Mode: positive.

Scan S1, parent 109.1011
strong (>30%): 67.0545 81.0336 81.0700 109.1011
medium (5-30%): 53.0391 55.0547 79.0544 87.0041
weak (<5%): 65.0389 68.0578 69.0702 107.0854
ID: Composition C8H13+; not identified further. Possibly formed in the source. Retention 241 s.
Peak assignments: 53.0391: C4H5+ (C4H8 lost) | 55.0547: C4H7+ (C4H6 lost) | 67.0545: C5H7+ (C3H6 lost) | 69.0702: C5H9+ (C3H4 lost) | 79.0544: C6H7+ (C2H6 lost) | 81.0700: C6H9+ (C2H4 lost) | 109.1011: C8H13+ precursor

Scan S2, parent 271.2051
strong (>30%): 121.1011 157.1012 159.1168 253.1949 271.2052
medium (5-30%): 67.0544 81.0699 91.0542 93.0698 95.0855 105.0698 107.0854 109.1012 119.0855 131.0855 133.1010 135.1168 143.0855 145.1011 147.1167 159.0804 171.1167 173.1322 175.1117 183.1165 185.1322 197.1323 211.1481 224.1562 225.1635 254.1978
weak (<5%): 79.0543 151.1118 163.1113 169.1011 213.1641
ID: Composition C19H27O+; not identified further. Retention 245 s.
Peak assignments: 67.0544: C5H7+ | 79.0543: C6H7+ (C13H20O lost) | 81.0699: C6H9+ (C13H18O lost) | 91.0542: C7H7+ (C12H20O lost) | 93.0698: C7H9+ (C12H18O lost) | 95.0855: C7H11+ (C12H16O lost) | 105.0698: C8H9+ (C11H18O lost) | 107.0854: C8H11+ (C11H16O lost) | 109.1012: C8H13+ (C11H14O lost) | 119.0855: C9H11+ (C10H16O lost) | 121.1011: C9H13+ (C10H14O lost) | 131.0855: C10H11+ (C9H16O lost) | 133.1010: C10H13+ (C9H14O lost) | 135.1168: C10H15+ (C9H12O lost) | 143.0855: C11H11+ (C8H16O lost) | 145.1011: C11H13+ (C8H14O lost) | 147.1167: C11H15+ (C8H12O lost) | 151.1118: C10H15O+ (C9H12 lost) | 157.1012: C12H13+ (C7H14O lost) | 159.0804: C11H11O+ (C8H16 lost) | 159.1168: C12H15+ (C7H12O lost) | 169.1011: C13H13+ (C6H14O lost) | 171.1167: C13H15+ (C6H12O lost) | 173.1322: C13H17+ (C6H10O lost) | 175.1117: C12H15O+ (C7H12 lost) | 183.1165: C14H15+ (C5H12O lost) | 185.1322: C14H17+ (C5H10O lost) | 197.1323: C15H17+ (C4H10O lost) | 211.1481: C16H19+ (C3H8O lost) | 213.1641: C16H21+ (C3H6O lost) | 225.1635: C17H21+ (C2H6O lost) | 253.1949: C19H25+ (H2O lost) | 271.2052: C19H27O+ precursor

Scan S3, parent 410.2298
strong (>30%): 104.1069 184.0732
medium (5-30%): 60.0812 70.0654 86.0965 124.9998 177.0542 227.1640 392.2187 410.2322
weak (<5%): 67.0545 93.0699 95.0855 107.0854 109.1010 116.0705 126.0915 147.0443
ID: lysophosphatidylcholine; LPC 10:1; C18H36NO7P; [M+H]+. The chain is known only by its carbons and double bonds. Retention 246 s.
Peak assignments: 60.0812: C3H10N+ | 70.0654: C4H8N+ | 86.0965: C5H12N+ | 93.0699: C7H9+ | 104.1069: C5H14NO+ | 116.0705: C5H10NO2+ | 124.9998: C2H6O4P+ | 177.0542: C10H9O3+ | 184.0732: C5H15NO4P+ | 227.1640: C13H23O3+ (C5H14NO4P lost) | 392.2187: C18H35NO6P+ (H2O lost) | 410.2322: C18H37NO7P+ precursor

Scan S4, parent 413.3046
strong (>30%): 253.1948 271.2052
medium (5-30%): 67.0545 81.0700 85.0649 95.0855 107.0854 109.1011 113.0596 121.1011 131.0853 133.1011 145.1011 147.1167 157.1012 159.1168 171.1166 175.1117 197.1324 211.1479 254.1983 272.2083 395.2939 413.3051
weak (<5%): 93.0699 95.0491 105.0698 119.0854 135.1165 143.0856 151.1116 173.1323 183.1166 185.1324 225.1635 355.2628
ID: Composition C27H41O3+; not identified further. Retention 242 s.
Peak assignments: 67.0545: C5H7+ | 81.0700: C6H9+ | 85.0649: C5H9O+ | 93.0699: C7H9+ | 95.0855: C7H11+ | 107.0854: C8H11+ | 109.1011: C8H13+ | 113.0596: C6H9O2+ | 119.0854: C9H11+ | 121.1011: C9H13+ | 131.0853: C10H11+ | 133.1011: C10H13+ | 143.0856: C11H11+ | 145.1011: C11H13+ | 147.1167: C11H15+ | 157.1012: C12H13+ | 159.1168: C12H15+ | 171.1166: C13H15+ | 175.1117: C12H15O+ | 183.1166: C14H15+ | 197.1324: C15H17+ | 211.1479: C16H19+ | 253.1948: C19H25+ (C8H16O3 lost) | 271.2052: C19H27O+ (C8H14O2 lost) | 355.2628: C24H35O2+ (C3H6O lost) | 395.2939: C27H39O2+ (H2O lost) | 413.3051: C27H41O3+ precursor

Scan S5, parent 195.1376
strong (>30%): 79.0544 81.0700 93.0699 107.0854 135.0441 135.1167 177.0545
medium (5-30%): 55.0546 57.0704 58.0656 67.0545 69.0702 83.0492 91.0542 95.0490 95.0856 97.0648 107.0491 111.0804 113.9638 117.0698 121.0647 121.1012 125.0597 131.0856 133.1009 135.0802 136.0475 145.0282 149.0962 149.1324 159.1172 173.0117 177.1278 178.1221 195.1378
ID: Composition C12H19O2+; not identified further. Retention 238 s.
Peak assignments: 55.0546: C4H7+ (C8H12O2 lost) | 57.0704: C4H9+ (C8H10O2 lost) | 67.0545: C5H7+ (C7H12O2 lost) | 69.0702: C5H9+ (C7H10O2 lost) | 79.0544: C6H7+ (C6H12O2 lost) | 81.0700: C6H9+ (C6H10O2 lost) | 83.0492: C5H7O+ (C7H12O lost) | 91.0542: C7H7+ (C5H12O2 lost) | 93.0699: C7H9+ (C5H10O2 lost) | 95.0490: C6H7O+ (C6H12O lost) | 95.0856: C7H11+ (C5H8O2 lost) | 97.0648: C6H9O+ (C6H10O lost) | 107.0491: C7H7O+ (C5H12O lost) | 107.0854: C8H11+ (C4H8O2 lost) | 111.0804: C7H11O+ (C5H8O lost) | 117.0698: C9H9+ (C3H10O2 lost) | 121.0647: C8H9O+ (C4H10O lost) | 121.1012: C9H13+ (C3H6O2 lost) | 125.0597: C7H9O2+ (C5H10 lost) | 131.0856: C10H11+ (C2H8O2 lost) | 133.1009: C10H13+ (C2H6O2 lost) | 135.0802: C9H11O+ (C3H8O lost) | 135.1167: C10H15+ (C2H4O2 lost) | 149.0962: C10H13O+ (C2H6O lost) | 149.1324: C11H17+ (CH2O2 lost) | 159.1172: C12H15+ (2 H2O lost) | 177.1278: C12H17O+ (H2O lost) | 195.1378: C12H19O2+ precursor

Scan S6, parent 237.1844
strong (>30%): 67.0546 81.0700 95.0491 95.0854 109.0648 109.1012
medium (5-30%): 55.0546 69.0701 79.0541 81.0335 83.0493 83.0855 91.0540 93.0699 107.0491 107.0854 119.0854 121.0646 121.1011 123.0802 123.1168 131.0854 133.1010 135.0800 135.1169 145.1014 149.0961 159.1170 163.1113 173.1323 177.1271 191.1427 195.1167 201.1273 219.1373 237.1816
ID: Composition C15H25O2+; not identified further. Retention 247 s.
Peak assignments: 55.0546: C4H7+ (C11H18O2 lost) | 67.0546: C5H7+ (C10H18O2 lost) | 69.0701: C5H9+ (C10H16O2 lost) | 79.0541: C6H7+ (C9H18O2 lost) | 81.0335: C5H5O+ (C10H20O lost) | 81.0700: C6H9+ (C9H16O2 lost) | 83.0493: C5H7O+ (C10H18O lost) | 83.0855: C6H11+ (C9H14O2 lost) | 91.0540: C7H7+ (C8H18O2 lost) | 93.0699: C7H9+ (C8H16O2 lost) | 95.0491: C6H7O+ (C9H18O lost) | 95.0854: C7H11+ (C8H14O2 lost) | 107.0491: C7H7O+ (C8H18O lost) | 107.0854: C8H11+ (C7H14O2 lost) | 109.0648: C7H9O+ (C8H16O lost) | 109.1012: C8H13+ (C7H12O2 lost) | 119.0854: C9H11+ (C6H14O2 lost) | 121.0646: C8H9O+ (C7H16O lost) | 121.1011: C9H13+ (C6H12O2 lost) | 123.0802: C8H11O+ (C7H14O lost) | 123.1168: C9H15+ (C6H10O2 lost) | 133.1010: C10H13+ (C5H12O2 lost) | 135.0800: C9H11O+ (C6H14O lost) | 135.1169: C10H15+ (C5H10O2 lost) | 149.0961: C10H13O+ (C5H12O lost) | 159.1170: C12H15+ (C3H10O2 lost) | 163.1113: C11H15O+ (C4H10O lost) | 173.1323: C13H17+ (C2H8O2 lost) | 177.1271: C12H17O+ (C3H8O lost) | 191.1427: C13H19O+ (C2H6O lost)

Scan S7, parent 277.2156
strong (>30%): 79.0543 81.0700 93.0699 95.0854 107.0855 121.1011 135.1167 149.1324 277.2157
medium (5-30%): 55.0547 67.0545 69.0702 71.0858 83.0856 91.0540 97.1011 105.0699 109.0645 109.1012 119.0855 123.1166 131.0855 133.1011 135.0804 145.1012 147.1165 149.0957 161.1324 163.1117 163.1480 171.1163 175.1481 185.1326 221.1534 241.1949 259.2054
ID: Composition C18H29O2+; not identified further. Retention 244 s.
Peak assignments: 55.0547: C4H7+ | 67.0545: C5H7+ | 69.0702: C5H9+ | 71.0858: C5H11+ | 79.0543: C6H7+ (C12H22O2 lost) | 81.0700: C6H9+ (C12H20O2 lost) | 83.0856: C6H11+ (C12H18O2 lost) | 91.0540: C7H7+ (C11H22O2 lost) | 93.0699: C7H9+ (C11H20O2 lost) | 95.0854: C7H11+ (C11H18O2 lost) | 97.1011: C7H13+ (C11H16O2 lost) | 105.0699: C8H9+ (C10H20O2 lost) | 107.0855: C8H11+ (C10H18O2 lost) | 109.0645: C7H9O+ (C11H20O lost) | 109.1012: C8H13+ (C10H16O2 lost) | 119.0855: C9H11+ (C9H18O2 lost) | 121.1011: C9H13+ (C9H16O2 lost) | 123.1166: C9H15+ (C9H14O2 lost) | 131.0855: C10H11+ (C8H18O2 lost) | 133.1011: C10H13+ (C8H16O2 lost) | 135.0804: C9H11O+ (C9H18O lost) | 135.1167: C10H15+ (C8H14O2 lost) | 145.1012: C11H13+ (C7H16O2 lost) | 147.1165: C11H15+ (C7H14O2 lost) | 149.0957: C10H13O+ (C8H16O lost) | 149.1324: C11H17+ (C7H12O2 lost) | 161.1324: C12H17+ (C6H12O2 lost) | 163.1117: C11H15O+ (C7H14O lost) | 163.1480: C12H19+ (C6H10O2 lost) | 175.1481: C13H19+ (C5H10O2 lost) | 221.1534: C14H21O2+ (C4H8 lost) | 241.1949: C18H25+ (2 H2O lost) | 259.2054: C18H27O+ (H2O lost) | 277.2157: C18H29O2+ precursor

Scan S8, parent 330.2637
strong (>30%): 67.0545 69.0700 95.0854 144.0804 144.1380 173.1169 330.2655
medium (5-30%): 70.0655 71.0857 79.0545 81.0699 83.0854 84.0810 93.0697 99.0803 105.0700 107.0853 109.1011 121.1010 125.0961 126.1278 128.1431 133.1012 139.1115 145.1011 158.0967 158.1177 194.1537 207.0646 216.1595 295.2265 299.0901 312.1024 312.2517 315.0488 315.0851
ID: Composition C18H36NO4+; not identified further. Retention 243 s.
Peak assignments: 67.0545: C5H7+ | 69.0700: C5H9+ | 71.0857: C5H11+ | 79.0545: C6H7+ | 81.0699: C6H9+ | 83.0854: C6H11+ | 93.0697: C7H9+ | 95.0854: C7H11+ | 99.0803: C6H11O+ | 105.0700: C8H9+ | 107.0853: C8H11+ | 109.1011: C8H13+ | 121.1010: C9H13+ | 125.0961: C8H13O+ | 133.1012: C10H13+ (C8H23NO4 lost) | 139.1115: C9H15O+ (C9H21NO3 lost) | 145.1011: C11H13+ (C7H23NO4 lost) | 158.0967: C11H12N+ (C7H24O4 lost) | 158.1177: C8H16NO2+ (C10H20O2 lost) | 173.1169: C9H17O3+ (C9H19NO lost) | 216.1595: C11H22NO3+ (C7H14O lost) | 295.2265: C18H31O3+ (H2O + NH3 lost) | 330.2655: C18H36NO4+ precursor

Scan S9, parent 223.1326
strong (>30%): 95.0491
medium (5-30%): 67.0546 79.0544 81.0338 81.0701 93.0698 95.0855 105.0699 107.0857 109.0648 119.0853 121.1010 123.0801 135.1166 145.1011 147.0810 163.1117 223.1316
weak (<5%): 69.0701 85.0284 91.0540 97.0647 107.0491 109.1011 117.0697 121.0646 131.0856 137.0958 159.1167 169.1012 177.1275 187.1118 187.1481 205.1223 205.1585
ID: Composition C13H19O3+; not identified further. Retention 243 s.
Peak assignments: 67.0546: C5H7+ (C8H12O3 lost) | 79.0544: C6H7+ (C7H12O3 lost) | 81.0338: C5H5O+ (C8H14O2 lost) | 81.0701: C6H9+ (C7H10O3 lost) | 85.0284: C4H5O2+ (C9H14O lost) | 91.0540: C7H7+ (C6H12O3 lost) | 93.0698: C7H9+ (C6H10O3 lost) | 95.0491: C6H7O+ (C7H12O2 lost) | 95.0855: C7H11+ (C6H8O3 lost) | 105.0699: C8H9+ (C5H10O3 lost) | 107.0857: C8H11+ (C5H8O3 lost) | 109.0648: C7H9O+ (C6H10O2 lost) | 109.1011: C8H13+ (C5H6O3 lost) | 119.0853: C9H11+ (C4H8O3 lost) | 121.1010: C9H13+ (C4H6O3 lost) | 123.0801: C8H11O+ (C5H8O2 lost) | 131.0856: C10H11+ (C3H8O3 lost) | 135.1166: C10H15+ (C3H4O3 lost) | 145.1011: C11H13+ (C2H6O3 lost) | 147.0810: C10H11O+ (C3H8O2 lost) | 159.1167: C12H15+ (CH2O2 + H2O lost) | 163.1117: C11H15O+ (C2H4O2 lost) | 187.1118: C13H15O+ (2 H2O lost) | 223.1316: C13H19O3+ precursor

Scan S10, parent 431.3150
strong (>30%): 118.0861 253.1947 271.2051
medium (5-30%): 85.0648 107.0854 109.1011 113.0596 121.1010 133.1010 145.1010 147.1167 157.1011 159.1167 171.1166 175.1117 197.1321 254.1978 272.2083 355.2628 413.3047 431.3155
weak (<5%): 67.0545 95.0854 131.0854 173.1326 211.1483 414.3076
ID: C27H43O4+; most likely C27H42O4 as [M+H]+. No structure assigned. Retention 246 s.
Peak assignments: 67.0545: C5H7+ | 85.0648: C5H9O+ | 107.0854: C8H11+ | 109.1011: C8H13+ | 113.0596: C6H9O2+ | 121.1010: C9H13+ | 133.1010: C10H13+ | 145.1010: C11H13+ | 147.1167: C11H15+ | 157.1011: C12H13+ | 159.1167: C12H15+ | 171.1166: C13H15+ | 175.1117: C12H15O+ | 197.1321: C15H17+ | 253.1947: C19H25+ (C8H18O4 lost) | 271.2051: C19H27O+ (C8H16O3 lost) | 355.2628: C24H35O2+ (C3H8O2 lost) | 413.3047: C27H41O3+ (H2O lost) | 431.3155: C27H43O4+ precursor

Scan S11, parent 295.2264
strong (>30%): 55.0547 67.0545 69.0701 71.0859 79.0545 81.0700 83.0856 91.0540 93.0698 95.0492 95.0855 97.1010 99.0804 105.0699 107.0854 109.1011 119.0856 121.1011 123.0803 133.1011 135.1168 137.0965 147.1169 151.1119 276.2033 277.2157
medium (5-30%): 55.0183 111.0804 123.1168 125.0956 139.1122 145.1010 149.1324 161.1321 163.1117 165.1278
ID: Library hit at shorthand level: FA 18:3;O | C18H30O3 | [M+H]+. The places of the oxygens and of any double bond are not determined. Retention 248 s.
Peak assignments: 55.0547: C4H7+ | 67.0545: C5H7+ | 69.0701: C5H9+ | 71.0859: C5H11+ | 79.0545: C6H7+ | 81.0700: C6H9+ | 83.0856: C6H11+ | 91.0540: C7H7+ | 93.0698: C7H9+ | 95.0492: C6H7O+ | 95.0855: C7H11+ | 97.1010: C7H13+ (C11H18O3 lost) | 99.0804: C6H11O+ (C12H20O2 lost) | 105.0699: C8H9+ (C10H22O3 lost) | 107.0854: C8H11+ (C10H20O3 lost) | 109.1011: C8H13+ (C10H18O3 lost) | 119.0856: C9H11+ (C9H20O3 lost) | 121.1011: C9H13+ (C9H18O3 lost) | 123.0803: C8H11O+ (C10H20O2 lost) | 123.1168: C9H15+ (C9H16O3 lost) | 125.0956: C8H13O+ (C10H18O2 lost) | 133.1011: C10H13+ (C8H18O3 lost) | 135.1168: C10H15+ (C8H16O3 lost) | 137.0965: C9H13O+ (C9H18O2 lost) | 145.1010: C11H13+ (C7H18O3 lost) | 147.1169: C11H15+ (C7H16O3 lost) | 149.1324: C11H17+ (C7H14O3 lost) | 151.1119: C10H15O+ (C8H16O2 lost) | 161.1321: C12H17+ (C6H14O3 lost) | 163.1117: C11H15O+ (C7H16O2 lost) | 165.1278: C11H17O+ (C7H14O2 lost) | 277.2157: C18H29O2+ (H2O lost)

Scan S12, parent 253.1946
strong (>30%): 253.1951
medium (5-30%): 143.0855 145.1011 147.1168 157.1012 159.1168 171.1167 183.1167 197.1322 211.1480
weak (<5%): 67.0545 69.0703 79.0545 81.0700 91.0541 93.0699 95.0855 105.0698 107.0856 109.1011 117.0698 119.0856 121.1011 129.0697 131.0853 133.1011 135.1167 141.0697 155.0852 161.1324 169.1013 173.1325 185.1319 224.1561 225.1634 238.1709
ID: Composition C19H25+; not identified further. Retention 246 s.
Peak assignments: 67.0545: C5H7+ (C14H18 lost) | 69.0703: C5H9+ (C14H16 lost) | 79.0545: C6H7+ (C13H18 lost) | 81.0700: C6H9+ (C13H16 lost) | 91.0541: C7H7+ (C12H18 lost) | 93.0699: C7H9+ (C12H16 lost) | 95.0855: C7H11+ (C12H14 lost) | 105.0698: C8H9+ (C11H16 lost) | 107.0856: C8H11+ (C11H14 lost) | 109.1011: C8H13+ (C11H12 lost) | 117.0698: C9H9+ (C10H16 lost) | 119.0856: C9H11+ (C10H14 lost) | 121.1011: C9H13+ (C10H12 lost) | 129.0697: C10H9+ (C9H16 lost) | 131.0853: C10H11+ (C9H14 lost) | 133.1011: C10H13+ (C9H12 lost) | 135.1167: C10H15+ (C9H10 lost) | 141.0697: C11H9+ (C8H16 lost) | 143.0855: C11H11+ (C8H14 lost) | 145.1011: C11H13+ (C8H12 lost) | 147.1168: C11H15+ (C8H10 lost) | 155.0852: C12H11+ (C7H14 lost) | 157.1012: C12H13+ (C7H12 lost) | 159.1168: C12H15+ (C7H10 lost) | 161.1324: C12H17+ (C7H8 lost) | 169.1013: C13H13+ (C6H12 lost) | 171.1167: C13H15+ (C6H10 lost) | 173.1325: C13H17+ (C6H8 lost) | 183.1167: C14H15+ (C5H10 lost) | 185.1319: C14H17+ (C5H8 lost) | 197.1322: C15H17+ (C4H8 lost) | 211.1480: C16H19+ (C3H6 lost) | 225.1634: C17H21+ (C2H4 lost) | 253.1951: C19H25+ precursor

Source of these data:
Source given for the study: C57BL/6N
MS platform: Q Exactive
Latitude and longitude as deposited: 42.06 N, 87.67 W
Time: pre sleep deprivation
Extract: methanol-water (1:1)
Method: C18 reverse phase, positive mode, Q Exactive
Material: control food
Project: ONR Primary - Stool
Tags: sleep, GNPS, ONR, Stool, Metabolomics
